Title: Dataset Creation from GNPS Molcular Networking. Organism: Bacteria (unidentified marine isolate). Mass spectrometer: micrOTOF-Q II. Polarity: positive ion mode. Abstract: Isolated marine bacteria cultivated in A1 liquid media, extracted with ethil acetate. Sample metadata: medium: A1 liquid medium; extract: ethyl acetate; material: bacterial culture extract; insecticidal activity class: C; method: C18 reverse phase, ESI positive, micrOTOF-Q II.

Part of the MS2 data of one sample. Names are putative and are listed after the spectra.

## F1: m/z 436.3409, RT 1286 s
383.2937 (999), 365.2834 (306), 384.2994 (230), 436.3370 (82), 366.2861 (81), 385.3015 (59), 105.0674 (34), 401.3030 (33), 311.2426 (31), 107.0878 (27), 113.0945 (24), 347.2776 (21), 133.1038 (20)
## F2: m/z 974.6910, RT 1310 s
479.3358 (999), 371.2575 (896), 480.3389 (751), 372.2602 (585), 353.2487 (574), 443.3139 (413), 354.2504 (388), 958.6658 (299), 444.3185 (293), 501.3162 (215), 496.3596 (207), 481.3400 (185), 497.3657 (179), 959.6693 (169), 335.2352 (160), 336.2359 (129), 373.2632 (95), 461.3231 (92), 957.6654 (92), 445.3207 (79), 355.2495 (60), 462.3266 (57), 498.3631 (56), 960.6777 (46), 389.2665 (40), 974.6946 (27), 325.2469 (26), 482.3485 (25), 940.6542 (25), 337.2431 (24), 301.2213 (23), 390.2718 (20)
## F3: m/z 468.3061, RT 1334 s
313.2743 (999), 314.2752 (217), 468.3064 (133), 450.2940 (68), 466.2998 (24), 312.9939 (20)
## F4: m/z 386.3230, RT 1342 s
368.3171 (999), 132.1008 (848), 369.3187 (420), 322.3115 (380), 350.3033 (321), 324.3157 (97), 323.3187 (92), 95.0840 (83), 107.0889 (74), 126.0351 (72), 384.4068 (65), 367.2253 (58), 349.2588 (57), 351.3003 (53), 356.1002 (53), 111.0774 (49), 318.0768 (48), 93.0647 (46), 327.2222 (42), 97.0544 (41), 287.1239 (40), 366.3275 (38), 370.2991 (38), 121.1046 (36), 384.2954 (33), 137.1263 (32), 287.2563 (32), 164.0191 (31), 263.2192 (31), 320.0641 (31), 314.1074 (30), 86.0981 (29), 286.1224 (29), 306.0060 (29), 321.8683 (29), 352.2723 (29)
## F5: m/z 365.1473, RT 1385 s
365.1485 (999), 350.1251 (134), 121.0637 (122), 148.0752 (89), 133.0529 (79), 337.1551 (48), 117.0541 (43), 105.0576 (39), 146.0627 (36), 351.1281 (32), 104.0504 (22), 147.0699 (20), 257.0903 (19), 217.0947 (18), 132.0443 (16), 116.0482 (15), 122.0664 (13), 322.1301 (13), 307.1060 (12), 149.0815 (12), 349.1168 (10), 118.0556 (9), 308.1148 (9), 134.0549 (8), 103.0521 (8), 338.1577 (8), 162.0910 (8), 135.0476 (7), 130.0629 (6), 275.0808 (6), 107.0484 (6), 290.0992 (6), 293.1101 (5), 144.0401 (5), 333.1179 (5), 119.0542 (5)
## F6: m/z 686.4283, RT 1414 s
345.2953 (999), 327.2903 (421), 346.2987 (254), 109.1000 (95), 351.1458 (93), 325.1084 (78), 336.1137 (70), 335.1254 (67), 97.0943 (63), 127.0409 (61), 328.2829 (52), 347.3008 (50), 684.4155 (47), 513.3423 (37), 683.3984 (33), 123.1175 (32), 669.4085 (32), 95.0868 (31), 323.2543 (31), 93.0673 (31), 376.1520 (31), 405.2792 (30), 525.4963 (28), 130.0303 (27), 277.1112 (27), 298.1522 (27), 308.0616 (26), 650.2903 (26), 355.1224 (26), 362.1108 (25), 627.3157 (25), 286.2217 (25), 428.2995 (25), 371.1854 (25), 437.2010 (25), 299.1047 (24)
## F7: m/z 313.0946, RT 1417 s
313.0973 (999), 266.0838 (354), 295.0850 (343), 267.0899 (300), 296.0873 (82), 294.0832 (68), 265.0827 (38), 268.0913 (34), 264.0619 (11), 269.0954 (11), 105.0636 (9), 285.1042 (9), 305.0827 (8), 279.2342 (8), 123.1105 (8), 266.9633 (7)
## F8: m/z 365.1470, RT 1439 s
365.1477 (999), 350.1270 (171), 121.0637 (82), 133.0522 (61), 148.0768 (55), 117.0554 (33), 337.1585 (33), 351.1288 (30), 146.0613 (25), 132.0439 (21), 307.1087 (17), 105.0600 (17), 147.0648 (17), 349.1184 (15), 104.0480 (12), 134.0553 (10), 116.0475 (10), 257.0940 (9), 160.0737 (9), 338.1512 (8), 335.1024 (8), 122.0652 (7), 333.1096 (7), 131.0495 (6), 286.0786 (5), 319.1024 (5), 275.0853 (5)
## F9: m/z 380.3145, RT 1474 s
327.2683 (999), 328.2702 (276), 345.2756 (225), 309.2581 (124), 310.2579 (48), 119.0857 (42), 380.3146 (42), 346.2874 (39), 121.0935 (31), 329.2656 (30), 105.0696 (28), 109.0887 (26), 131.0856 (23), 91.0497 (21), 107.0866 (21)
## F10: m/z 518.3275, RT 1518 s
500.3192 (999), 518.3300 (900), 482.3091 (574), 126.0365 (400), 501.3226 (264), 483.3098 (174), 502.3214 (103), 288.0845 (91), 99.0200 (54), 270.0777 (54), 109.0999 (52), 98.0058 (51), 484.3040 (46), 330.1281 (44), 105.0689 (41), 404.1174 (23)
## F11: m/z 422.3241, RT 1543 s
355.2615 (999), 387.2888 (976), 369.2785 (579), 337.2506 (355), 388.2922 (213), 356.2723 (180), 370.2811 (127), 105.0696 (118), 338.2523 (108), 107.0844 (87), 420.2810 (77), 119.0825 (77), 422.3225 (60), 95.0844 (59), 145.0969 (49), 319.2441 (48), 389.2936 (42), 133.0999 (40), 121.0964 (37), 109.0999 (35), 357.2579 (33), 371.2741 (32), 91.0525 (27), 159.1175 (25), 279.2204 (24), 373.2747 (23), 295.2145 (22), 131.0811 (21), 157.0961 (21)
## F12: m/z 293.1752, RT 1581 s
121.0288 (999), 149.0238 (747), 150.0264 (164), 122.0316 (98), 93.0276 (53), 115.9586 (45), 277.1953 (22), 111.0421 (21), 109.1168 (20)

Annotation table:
F1 (436.3409): Level 3: related to the [M+NH4]+ ion of ChenoDeoxyCholic acid, CC(CCC(=O)O)C1CCC2C3C(O)CC4CC(O)CCC4(C)C3CCC12C, with +C2H2 (+26.0157 Da). 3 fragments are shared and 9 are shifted. Ion C26H46NO4+, neutral C26H42O4. The scaffold is a hypothesis.
Peaks:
365.2834: C26H37O+
383.2937: C26H39O2+
401.3030: C26H41O3+
436.3370: C26H46NO4+ (precursor)
F2 (974.6910): Ion C56H96NO12+, likely [2M+NH4]+ of C28H46O6; structure open. Class: Steroids and steroid derivatives. Another ion of the same compound would help confirm this.
Peaks:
335.2352: C24H31O+
336.2359: C16H34NO6+
354.2504: C16H36NO7+
371.2575: C24H35O3+
389.2665: C24H37O4+
443.3139: C28H43O4+
479.3358: C28H47O6+
957.6654: C56H93O12+
958.6658: C55H92NO12+
960.6777: C55H94NO12+
974.6946: C56H96NO12+ (precursor)
F3 (468.3061): The ion is C22H47NO7P+.
Peaks:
313.2743: C19H37O3+
450.2940: C22H45NO6P+
F4 (386.3230): The ion is C22H44NO4+. Class: Carboxylic acids and derivatives.
Peaks:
95.0840: C7H11+
132.1008: C6H14NO2+
322.3115: C21H40NO+
350.3033: C22H40NO2+
368.3171: C22H42NO3+
F5 (365.1473): Ion C21H21N2O4+, likely [M+H]+ of C21H20N2O4; structure open.
Peaks:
103.0521: C8H7+
104.0504: C7H6N+
107.0484: C7H7O+
116.0482: C8H6N+
117.0541: C5H9O3+
121.0637: C8H9O+
130.0629: C9H8N+
132.0443: C8H6NO+
148.0752: C9H10NO+
162.0910: C10H12NO+
217.0947: C12H13N2O2+
257.0903: C14H13N2O3+
275.0808: C17H11N2O2+
307.1060: C18H15N2O3+
337.1551: C20H21N2O3+
349.1168: C20H17N2O4+
365.1485: C21H21N2O4+ (precursor)
F6 (686.4283): The ion is C32H64NO14+. Class: Glycerolipids.
Peaks:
109.1000: C8H13+
328.2829: C19H38NO3+
335.1254: C21H19O4+
336.1137: C9H22NO12+
345.2953: C20H41O4+
F7 (313.0946): Ion C20H13N2O2+, likely [M+H]+ of C20H12N2O2; structure open.
Peaks:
267.0899: C19H11N2+
295.0850: C20H11N2O+
313.0973: C20H13N2O2+ (precursor)
Chance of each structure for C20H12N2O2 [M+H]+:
5,8-dihydroquinolino[4,3-b]acridine-6,13-dione, O=c1c2ccccc2[nH]c2cc3c(=O)[nH]c4ccccc4c3cc12, p=19%
5,12-dihydroquinolino[4,3-j]phenanthridine-6,13-dione, O=c1[nH]c2ccccc2c2cc3c(=O)[nH]c4ccccc4c3cc12, p=13%
O=c1[nH]c2ccccc2c2c1c(=O)[nH]c1c3ccccc3ccc12, p=10%
Quinacridone, O=c1c2ccccc2[nH]c2cc3c(=O)c4ccccc4[nH]c3cc12, p=7%
5,13-dihydroquinolino[2,3-a]acridine-8,14-dione, O=c1c2ccccc2[nH]c2c1ccc1[nH]c3ccccc3c(=O)c12, p=4%
something else, p=47%
F8 (365.1470): Ion C21H21N2O4+, likely [M+H]+ of C21H20N2O4; structure open.
Peaks:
104.0480: C7H6N+
116.0475: C8H6N+
117.0554: C5H9O3+
121.0637: C8H9O+
132.0439: C8H6NO+
147.0648: C6H11O4+
148.0768: C9H10NO+
160.0737: C10H10NO+
257.0940: C19H13O+
307.1087: C18H15N2O3+
335.1024: C19H15N2O4+
349.1184: C20H17N2O4+
365.1477: C21H21N2O4+ (precursor)
F9 (380.3145): Level 3: related to the [M+NH4]+ ion of ChenoDeoxyCholic acid, CC(CCC(=O)O)C1CCC2C3C(O)CC4CC(O)CCC4(C)C3CCC12C, with -CH2O (-30.0106 Da). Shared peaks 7, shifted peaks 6. Ion C23H42NO3+, neutral C23H38O3. Treat the relationship as a lead only.
Peaks:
105.0696: C8H9+
107.0866: C8H11+
119.0857: C9H11+
131.0856: C10H11+
309.2581: C23H33+
327.2683: C23H35O+
345.2756: C23H37O2+
380.3146: C23H42NO3+ (precursor)
F10 (518.3275): Ion C30H48NO4S+, likely [M+H]+ of C30H47NO4S; structure open. Class: Steroids and steroid derivatives.
Peaks:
98.0058: C4H4NS+
105.0689: C8H9+
109.0999: C8H13+
126.0365: C6H8NS+
482.3091: C30H44NO2S+
500.3192: C30H46NO3S+
518.3300: C30H48NO4S+ (precursor)
F11 (422.3241): Ion C25H44NO4+, likely [M+NH4]+ of C25H40O4; structure open. Class: Steroids and steroid derivatives.
Peaks:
95.0844: C7H11+
105.0696: C8H9+
107.0844: C8H11+
319.2441: C24H31+
337.2506: C24H33O+
355.2615: C24H35O2+
369.2785: C25H37O2+
387.2888: C25H39O3+
422.3225: C25H44NO4+ (precursor)
Chance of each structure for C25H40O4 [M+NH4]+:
COC(=O)CCC(C)C1CCC2C3CCC4CC(=O)CCC4(C)C3CC(O)C12C, p=24%
7b-Hydroxy-3-oxo-5b-cholan-24-oate, COC(=O)CCC(C)C1CCC2C3C(O)CC4CC(=O)CCC4(C)C3CCC12C, p=9%
COC(=O)CCC(C)C1CCC2C3CCC4CC(O)CCC4(C)C3C3OC3C12C, p=8%
COC(=O)CCC(C)C1CCC2C3CCC4CC(O)CCC4(C)C34OC4CC12C, p=6%
something else, p=53%
F12 (293.1752): Ion C17H25O4+, likely [M+H]+ of C17H24O4; structure open. Class: Benzene and substituted derivatives.
Peaks:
121.0288: C7H5O2+
149.0238: C8H5O3+
